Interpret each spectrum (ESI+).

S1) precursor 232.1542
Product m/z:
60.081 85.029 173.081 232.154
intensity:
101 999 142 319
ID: Lipid CAR 4:0 (C11H22NO4, [M]+), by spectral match. Belongs to acylcarnitine. It comes off at 0.6 min.

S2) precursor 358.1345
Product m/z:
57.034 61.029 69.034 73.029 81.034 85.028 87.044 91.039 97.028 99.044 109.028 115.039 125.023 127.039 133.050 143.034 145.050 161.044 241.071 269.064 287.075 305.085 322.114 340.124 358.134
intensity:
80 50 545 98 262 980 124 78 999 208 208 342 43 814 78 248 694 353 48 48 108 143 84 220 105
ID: Ion formula C12H24NO11+; adduct and structure open. Confidence 0.99. It comes off at 0.3 min.

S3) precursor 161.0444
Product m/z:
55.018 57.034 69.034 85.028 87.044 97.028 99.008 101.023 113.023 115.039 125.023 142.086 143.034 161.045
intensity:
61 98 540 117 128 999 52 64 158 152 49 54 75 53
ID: Ion formula C6H9O5+; adduct and structure open. Confidence 1.00. It comes off at 0.3 min.

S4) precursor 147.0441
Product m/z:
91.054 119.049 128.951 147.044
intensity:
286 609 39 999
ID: Ion formula C9H7O2+; adduct and structure open. Possibly formed in the source. Confidence 1.00. It comes off at 0.4 min.

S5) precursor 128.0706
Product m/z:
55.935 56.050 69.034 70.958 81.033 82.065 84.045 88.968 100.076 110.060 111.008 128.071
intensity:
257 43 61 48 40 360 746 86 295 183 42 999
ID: Ion formula C6H10NO2+; adduct and structure open. Confidence 1.00. It comes off at 0.5 min.

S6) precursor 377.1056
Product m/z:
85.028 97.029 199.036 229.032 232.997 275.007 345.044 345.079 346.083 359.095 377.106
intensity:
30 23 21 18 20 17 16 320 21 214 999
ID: Likely formula C13H22O11 ([M+Na]+, ion C13H22NaO11+). Another ion of the same compound would help confirm this. Confidence 0.92. It comes off at 0.4 min.

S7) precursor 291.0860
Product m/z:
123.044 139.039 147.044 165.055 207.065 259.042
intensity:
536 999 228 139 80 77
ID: epicatechin, C15H14O6, [M+H]+, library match (level 2). SMILES Oc1cc(O)c2c(c1)OC(c1ccc(O)c(O)c1)C(O)C2 Could also be 3`,4,4`,5,7-Pentahydroxyflavan (Oc1cc(O)c2c(c1)OC(c1ccc(O)c(O)c1)CC2O). Compound class: Phenylpropanoids and polyketides / Flavonoids. It comes off at 0.5 min.

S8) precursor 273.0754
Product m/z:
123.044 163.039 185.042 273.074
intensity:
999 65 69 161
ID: Likely formula C15H12O5 ([M+H]+, ion C15H13O5+). Confidence 0.84. It comes off at 0.6 min.
Ranked candidates: 3,4,9-Trihydroxypterocarpan, Oc1ccc2c(c1)OC1c3ccc(O)c(O)c3OCC21 as [M+H]+ 8% | Robinetinidol, Oc1ccc2c(c1)OC(c1cc(O)c(O)c(O)c1)C(O)C2 as [M+H-H2O]+ 3% | not listed 89%

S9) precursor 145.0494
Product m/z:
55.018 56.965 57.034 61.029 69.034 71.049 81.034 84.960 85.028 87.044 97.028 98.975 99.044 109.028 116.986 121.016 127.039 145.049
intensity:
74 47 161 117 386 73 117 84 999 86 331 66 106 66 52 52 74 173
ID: Ion formula C6H9O4+; adduct and structure open. Confidence 1.00. It comes off at 0.3 min.

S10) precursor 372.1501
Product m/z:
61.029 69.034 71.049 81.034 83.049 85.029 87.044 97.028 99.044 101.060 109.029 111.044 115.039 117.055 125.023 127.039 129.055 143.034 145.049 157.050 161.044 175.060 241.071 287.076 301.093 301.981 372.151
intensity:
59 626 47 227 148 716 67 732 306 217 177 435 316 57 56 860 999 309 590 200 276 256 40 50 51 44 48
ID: Likely formula C13H22O11 ([M+NH4]+, ion C13H26NO11+). Confidence 0.99. It comes off at 0.4 min.

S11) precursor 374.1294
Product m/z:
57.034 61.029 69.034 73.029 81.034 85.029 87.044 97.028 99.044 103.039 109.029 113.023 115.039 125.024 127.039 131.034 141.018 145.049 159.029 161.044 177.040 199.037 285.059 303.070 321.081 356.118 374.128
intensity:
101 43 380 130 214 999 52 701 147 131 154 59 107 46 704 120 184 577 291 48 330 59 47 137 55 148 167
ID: Likely formula C12H20O12 ([M+NH4]+, ion C12H24NO12+). Confidence 0.95. It comes off at 0.3 min.
Ranked candidates for C12H20O12 [M+NH4]+: Glca-gal, O=C(O)C1OC(OC2C(O)C(O)OC(CO)C2O)C(O)C(O)C1O 6% | 4-O-Glucopyranuronosyl-galactose, O=C(O)C1OC(OC2C(CO)OC(O)C(O)C2O)C(O)C(O)C1O 4% | not listed 90%

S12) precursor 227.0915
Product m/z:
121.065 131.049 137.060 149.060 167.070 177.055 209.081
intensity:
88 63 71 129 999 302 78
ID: Likely formula C11H14O5 ([M+H]+, ion C11H15O5+). Confidence 0.98. It comes off at 0.5 min.

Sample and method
Sample origin: Mus musculus
Instrument: Q Exactive
Sample: strain: C57BL/6N; method: C18 reverse phase, positive mode, Q Exactive; material: feces; treatment: heat-killed Mycobacterium vaccae immunization (vs vehicle); setting: chronic disruption of rhythms; time: day -1; social defeat: SD; latitude and longitude as deposited: 40.10 N, 107.25 W
Study: ONR Primary - Stool
